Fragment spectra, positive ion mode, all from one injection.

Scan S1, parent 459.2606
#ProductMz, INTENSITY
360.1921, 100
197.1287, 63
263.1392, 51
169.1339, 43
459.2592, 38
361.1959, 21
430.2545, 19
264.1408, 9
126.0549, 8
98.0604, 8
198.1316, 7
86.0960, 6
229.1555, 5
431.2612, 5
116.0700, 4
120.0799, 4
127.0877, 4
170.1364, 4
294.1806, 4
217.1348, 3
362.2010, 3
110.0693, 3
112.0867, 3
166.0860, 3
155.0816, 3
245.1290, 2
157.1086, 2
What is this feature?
Likely formula C24H34N4O5 ([M+H]+, ion C24H35N4O5+). Class: Polypeptides. (p = 0.97). Eluted at 153 s.
Assigned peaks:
- 86.0960 C5H12N+
- 98.0604 C5H8NO+
- 116.0700 C5H10NO2+
- 126.0549 C6H8NO2+
- 169.1339 C9H17N2O+
- 197.1287 C10H17N2O2+
- 229.1555 C11H21N2O3+
- 263.1392 C14H19N2O3+
- 360.1921 C19H26N3O4+ (loss of C5H9NO)
- 430.2545 C23H34N4O4+•
- 431.2612 C23H35N4O4+ (loss of CO)
- 459.2592 precursor
Candidates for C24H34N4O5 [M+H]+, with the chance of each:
- CC(C)C(N)C(=O)N1CCCC1C(=O)N1CCCC1C(=O)NC(Cc1ccccc1)C(=O)O (in silico) 0.23
- other 0.77

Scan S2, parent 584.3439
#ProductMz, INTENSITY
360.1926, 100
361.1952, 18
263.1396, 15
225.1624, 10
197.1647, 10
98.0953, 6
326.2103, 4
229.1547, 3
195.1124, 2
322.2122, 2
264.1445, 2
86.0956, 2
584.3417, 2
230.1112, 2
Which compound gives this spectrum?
Likely formula C31H45N5O6 ([M+H]+, ion C31H46N5O6+). Class: Polypeptides. (p = 0.94). Eluted at 177 s.
Assigned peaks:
- 98.0953 C6H12N+
- 197.1647 C11H21N2O+
- 225.1624 C17H21+
- 263.1396 C14H19N2O3+
- 326.2103 C21H28NO2+
- 584.3417 precursor

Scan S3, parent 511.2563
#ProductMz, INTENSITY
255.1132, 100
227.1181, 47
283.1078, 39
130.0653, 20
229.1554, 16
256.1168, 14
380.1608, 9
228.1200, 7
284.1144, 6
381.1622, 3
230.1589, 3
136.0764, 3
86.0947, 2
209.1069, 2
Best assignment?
Likely formula C27H34N4O6 ([M+H]+, ion C27H35N4O6+). (p = 0.95). Eluted at 181 s.
Assigned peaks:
- 130.0653 C9H8N+
- 227.1181 C14H15N2O+
- 229.1554 C11H21N2O3+
- 255.1132 C15H15N2O2+
- 283.1078 C16H15N2O3+

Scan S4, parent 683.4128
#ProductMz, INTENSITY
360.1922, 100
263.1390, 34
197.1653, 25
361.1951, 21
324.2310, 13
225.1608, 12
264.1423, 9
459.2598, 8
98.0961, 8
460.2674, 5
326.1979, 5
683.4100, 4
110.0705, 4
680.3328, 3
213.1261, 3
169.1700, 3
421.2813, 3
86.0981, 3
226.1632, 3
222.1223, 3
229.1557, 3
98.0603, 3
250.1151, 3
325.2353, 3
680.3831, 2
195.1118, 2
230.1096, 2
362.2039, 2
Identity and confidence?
Unknown. Eluted at 181 s.

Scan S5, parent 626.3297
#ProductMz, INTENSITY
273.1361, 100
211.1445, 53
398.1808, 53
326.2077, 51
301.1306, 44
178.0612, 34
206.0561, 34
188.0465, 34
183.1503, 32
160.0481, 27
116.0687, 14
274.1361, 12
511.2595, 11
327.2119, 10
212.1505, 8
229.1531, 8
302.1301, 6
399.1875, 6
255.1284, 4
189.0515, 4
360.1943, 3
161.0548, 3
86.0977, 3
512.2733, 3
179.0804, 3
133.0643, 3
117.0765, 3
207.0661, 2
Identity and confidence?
Likely formula C31H43N7O7 ([M+H]+, ion C31H44N7O7+). Class: Carboxylic acids and derivatives. (p = 0.96). Eluted at 189 s.
Assigned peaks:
- 178.0612 C8H8N3O2+
- 188.0465 C11H8O3+•
- 206.0561 C9H8N3O3+
- 211.1445 C11H19N2O2+
- 229.1531 C11H21N2O3+
- 255.1284 C7H19N4O6+
- 273.1361 C19H17N2+
- 274.1361 C6H20N5O7+
- 398.1808 C20H24N5O4+
- 511.2595 C30H33N5O3+•

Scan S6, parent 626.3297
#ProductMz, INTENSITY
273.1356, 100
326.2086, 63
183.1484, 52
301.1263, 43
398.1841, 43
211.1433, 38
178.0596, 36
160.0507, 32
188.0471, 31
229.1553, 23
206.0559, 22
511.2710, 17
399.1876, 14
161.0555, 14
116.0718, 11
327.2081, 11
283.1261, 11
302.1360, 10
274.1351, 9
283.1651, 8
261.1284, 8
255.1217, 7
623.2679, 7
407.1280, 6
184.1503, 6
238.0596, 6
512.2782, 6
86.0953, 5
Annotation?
Likely formula C31H43N7O7 ([M+H]+, ion C31H44N7O7+). (p = 0.94). Eluted at 190 s.
Assigned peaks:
- 86.0953 C5H12N+
- 160.0507 C8H6N3O+
- 178.0596 C8H8N3O2+
- 183.1484 C10H19N2O+
- 188.0471 C11H8O3+•
- 206.0559 C9H8N3O3+
- 211.1433 C11H19N2O2+
- 229.1553 C11H21N2O3+
- 238.0596 C13H8N3O2+
- 398.1841 C20H24N5O4+
- 407.1280 C16H19N6O7+

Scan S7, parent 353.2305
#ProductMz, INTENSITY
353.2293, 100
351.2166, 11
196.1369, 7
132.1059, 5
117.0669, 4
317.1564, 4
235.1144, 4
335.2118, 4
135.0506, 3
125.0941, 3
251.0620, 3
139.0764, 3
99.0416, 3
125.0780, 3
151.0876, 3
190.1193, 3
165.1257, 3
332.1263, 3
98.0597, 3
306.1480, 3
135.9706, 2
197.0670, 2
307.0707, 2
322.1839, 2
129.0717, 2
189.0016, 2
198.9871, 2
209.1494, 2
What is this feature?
Unknown. Eluted at 190 s.

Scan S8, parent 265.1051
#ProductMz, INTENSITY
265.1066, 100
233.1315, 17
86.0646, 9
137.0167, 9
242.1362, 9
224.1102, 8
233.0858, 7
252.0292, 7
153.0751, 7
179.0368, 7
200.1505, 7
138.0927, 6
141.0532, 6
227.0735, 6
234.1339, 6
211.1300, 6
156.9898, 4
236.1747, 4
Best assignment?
Not annotated. Eluted at 205 s.

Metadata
Study organism: Homo sapiens
MS platform: maXis
This injection: setting: anaerobic; strain: Enterococcus faecalis ERV103; material: culture supernatant; extract: SPE, 100% methanol elution; medium: brain heart infusion broth; method: C18 reverse phase, positive ESI, maXis Impact HD
Title: HMP cultures full set
